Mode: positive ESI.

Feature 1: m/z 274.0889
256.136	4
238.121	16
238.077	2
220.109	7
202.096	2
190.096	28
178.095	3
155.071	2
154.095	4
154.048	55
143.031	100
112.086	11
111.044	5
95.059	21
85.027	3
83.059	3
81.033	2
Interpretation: Likely formula C9H17NO7 ([M+Na]+, ion C9H17NNaO7+). This ion alone may not settle the call. Confidence 0.92. tR 6.0 min.
Peak formulas, by exact mass: m/z 143.031 C4H8NaO4+; m/z 111.044 C6H7O2+

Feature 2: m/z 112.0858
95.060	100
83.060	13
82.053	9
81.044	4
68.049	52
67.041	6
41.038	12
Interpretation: Neutral formula C5H9N3 ([M+H]+); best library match Histamine, SMILES NCCc1cnc[nH]1. No standard was run, so an isomer is possible. tR 6.0 min.
Peak formulas, by exact mass: m/z 95.060 C5H7N2+ (loss of NH3); m/z 83.060 C4H7N2+ (loss of CH3N); m/z 81.044 C4H5N2+ (loss of CH5N); m/z 68.049 C4H6N+ (loss of CH4N2); m/z 41.038 C3H5+ (loss of C2H5N3)

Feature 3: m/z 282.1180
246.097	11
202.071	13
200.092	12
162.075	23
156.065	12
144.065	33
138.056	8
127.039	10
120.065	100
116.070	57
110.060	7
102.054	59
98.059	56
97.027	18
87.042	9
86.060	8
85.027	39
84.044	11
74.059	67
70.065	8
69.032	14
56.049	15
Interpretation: Likely formula C10H19NO8 ([M+H]+, ion C10H20NO8+). Confidence 0.99. tR 6.0 min.
Peak formulas, by exact mass: m/z 246.097 C10H16NO6+ (loss of 2 H2O); m/z 202.071 C8H12NO5+ (loss of C2H8O3); m/z 200.092 C9H14NO4+ (loss of CH6O4); m/z 162.075 C6H12NO4+; m/z 156.065 C7H10NO3+; m/z 144.065 C6H10NO3+; m/z 138.056 C7H8NO2+; m/z 127.039 C6H7O3+; m/z 120.065 C4H10NO3+; m/z 116.070 C5H10NO2+; m/z 110.060 C6H8NO+; m/z 102.054 C4H8NO2+; m/z 98.059 C5H8NO+; m/z 97.027 C5H5O2+; m/z 87.042 C4H7O2+; m/z 86.060 C4H8NO+; m/z 85.027 C4H5O2+; m/z 84.044 C4H6NO+; m/z 74.059 C3H8NO+; m/z 70.065 C4H8N+; m/z 69.032 C4H5O+; m/z 56.049 C3H6N+
Candidates for C10H19NO8 [M+H]+, with the chance of each: 0.17 CC(O)C(NC1OC(CO)C(O)C(O)C1O)C(=O)O; 0.10 O-(alpha-mannosyl)-threonine, CC(OC1OC(CO)C(O)C(O)C1O)C(N)C(=O)O; 0.05 CC(O)C(NC1(CO)OC(CO)C(O)C1O)C(=O)O; 0.68 something else

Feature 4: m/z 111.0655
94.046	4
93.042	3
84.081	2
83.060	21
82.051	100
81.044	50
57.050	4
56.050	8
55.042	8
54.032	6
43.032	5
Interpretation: Formula C4H6N4 ([M+H]+), rings plus double bonds: 4. No structure assigned. tR 6.0 min.
Peak formulas, by exact mass: m/z 56.050 C3H6N+ (loss of CHN3); m/z 54.032 C3H4N+ (loss of CH3N3)

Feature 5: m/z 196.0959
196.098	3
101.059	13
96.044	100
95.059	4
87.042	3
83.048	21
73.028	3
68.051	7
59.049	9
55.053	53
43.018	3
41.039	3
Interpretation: The ion is C10H14NO3+. Confidence 0.99. tR 6.0 min.
Peak formulas, by exact mass: m/z 196.098 C10H14NO3+ precursor; m/z 101.059 C5H9O2+ (loss of C5H5NO); m/z 96.044 C5H6NO+; m/z 83.048 C5H7O+; m/z 68.051 C4H6N+; m/z 59.049 C3H7O+; m/z 55.053 C4H7+
Candidates for C10H13NO3 [M+H]+, with the chance of each: 0.14 5-(4-oxo-1-pyridinyl)pentanoic acid, O=C(O)CCCCn1ccc(=O)cc1; 0.03 O=C([O-])CCCC[n+]1cccc(O)c1 (in silico); 0.83 something else

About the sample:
Study design: Metabolites in vinegar were profiled by UPLC-QTOF-MS.
Preparation in this study: UPLC-QTOF-MS of vinegar, positive mode.
Run details: run type: pooled QC; method: positive mode UPLC-QTOF
Dataset: Analysis of metabolites in vinegar using UPLC-Qtof-MS
MassIVE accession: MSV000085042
